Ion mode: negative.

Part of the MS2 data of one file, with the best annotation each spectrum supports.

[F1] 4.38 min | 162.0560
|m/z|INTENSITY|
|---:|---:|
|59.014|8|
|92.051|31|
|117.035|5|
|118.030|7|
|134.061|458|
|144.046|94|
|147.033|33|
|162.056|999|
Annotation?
Main product ions: 144.046 C9H6NO-, 134.061 C8H8NO-, 92.051 C6H6N-. Ion formula C9H8NO2-; adduct and structure open. (p = 1.00)

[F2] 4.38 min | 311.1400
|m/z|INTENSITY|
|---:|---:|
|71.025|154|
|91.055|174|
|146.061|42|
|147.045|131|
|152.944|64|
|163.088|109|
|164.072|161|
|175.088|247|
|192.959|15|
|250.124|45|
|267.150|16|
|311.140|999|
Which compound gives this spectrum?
Fragments: 175.088 C10H11N2O-, 91.055 C7H7-. Ion formula C18H19N2O3-; adduct and structure open. Class: Carboxylic acids and derivatives. (p = 1.00)

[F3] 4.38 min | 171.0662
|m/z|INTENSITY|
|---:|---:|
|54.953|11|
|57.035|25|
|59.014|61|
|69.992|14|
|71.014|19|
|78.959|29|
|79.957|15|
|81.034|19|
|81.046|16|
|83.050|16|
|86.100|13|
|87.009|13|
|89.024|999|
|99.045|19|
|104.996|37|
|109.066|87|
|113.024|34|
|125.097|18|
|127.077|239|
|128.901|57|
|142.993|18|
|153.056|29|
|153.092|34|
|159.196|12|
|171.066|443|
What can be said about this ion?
Main product ions: 127.077 C7H11O2-, 109.066 C7H9O-, 89.024 C3H5O3-, 59.014 C2H3O2-. C8H11O4-; most likely C8H12O4 as [M-H]-. No structure assigned. (p = 0.98).
Structure candidates for C8H12O4 [M-H]-, most likely first: 2-[(1R,4R)-4-hydroxycyclopent-2-en-1-yl]oxypropanoic acid, CC(OC1C=CC(O)C1)C(=O)O: 6% | CCC=CC(=O)OC(C)C(=O)O (in silico): 4% | other: 90%

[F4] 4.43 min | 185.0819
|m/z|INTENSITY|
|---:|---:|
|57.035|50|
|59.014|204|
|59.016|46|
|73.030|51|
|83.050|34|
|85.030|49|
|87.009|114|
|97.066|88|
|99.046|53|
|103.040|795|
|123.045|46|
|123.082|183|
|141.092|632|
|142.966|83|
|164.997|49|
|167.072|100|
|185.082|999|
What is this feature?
Main product ions: 141.092 C8H13O2-, 103.040 C4H7O3-, 59.014 C2H3O2-. C9H13O4-; most likely C9H14O4 as [M-H]-. No structure assigned. (p = 0.79)

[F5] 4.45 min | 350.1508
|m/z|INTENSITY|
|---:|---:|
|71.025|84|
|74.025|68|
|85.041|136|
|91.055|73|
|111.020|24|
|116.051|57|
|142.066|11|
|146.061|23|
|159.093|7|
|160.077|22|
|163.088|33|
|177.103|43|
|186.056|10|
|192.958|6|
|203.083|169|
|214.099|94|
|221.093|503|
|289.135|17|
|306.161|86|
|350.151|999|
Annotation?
Assigned ions: 221.093 C11H13N2O3-, 203.083 C11H11N2O2-, 85.041 C3H5N2O-. Ion formula C20H20N3O3-; adduct and structure open. (p = 1.00)

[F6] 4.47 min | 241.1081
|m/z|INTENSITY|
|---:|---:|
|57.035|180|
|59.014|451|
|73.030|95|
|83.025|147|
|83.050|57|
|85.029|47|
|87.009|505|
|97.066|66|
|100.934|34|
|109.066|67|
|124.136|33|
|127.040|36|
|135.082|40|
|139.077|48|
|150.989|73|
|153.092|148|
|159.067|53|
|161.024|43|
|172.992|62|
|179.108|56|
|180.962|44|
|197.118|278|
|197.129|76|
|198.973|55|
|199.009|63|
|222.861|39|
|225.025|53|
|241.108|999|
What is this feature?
Fragments: 197.118 C11H17O3-, 87.009 C3H3O3-, 59.014 C2H3O2-, 57.035 C3H5O-. Ion formula C12H17O5-; adduct and structure open. (p = 0.99)

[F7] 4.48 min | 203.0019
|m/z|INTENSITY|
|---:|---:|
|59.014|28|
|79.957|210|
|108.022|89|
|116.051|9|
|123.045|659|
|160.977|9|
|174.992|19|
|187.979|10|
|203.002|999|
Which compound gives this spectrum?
Main product ions: 123.045 C7H7O2-, 59.014 C2H3O2-. C7H7O5S-; most likely C7H8O5S as [M-H]-. No structure assigned. (p = 0.98).
Structure candidates for C7H8O5S [M-H]-, most likely first: 2-Methoxyphenol sulfate, COc1ccccc1OS(=O)(=O)O: 26% | 3-Methoxyphenol sulfate, COc1cccc(OS(=O)(=O)O)c1: 7% | other: 67%

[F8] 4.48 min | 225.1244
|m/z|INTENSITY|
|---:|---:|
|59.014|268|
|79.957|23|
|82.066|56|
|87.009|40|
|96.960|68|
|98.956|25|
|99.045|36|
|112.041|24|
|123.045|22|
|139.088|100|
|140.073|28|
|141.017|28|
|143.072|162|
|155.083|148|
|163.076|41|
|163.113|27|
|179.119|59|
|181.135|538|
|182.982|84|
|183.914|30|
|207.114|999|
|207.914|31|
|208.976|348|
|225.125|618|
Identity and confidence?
Main product ions: 207.114 C11H15N2O2-, 181.135 C10H17N2O-, 59.014 C2H3O2-. Ion formula C11H17N2O3-; adduct and structure open. (p = 0.98)
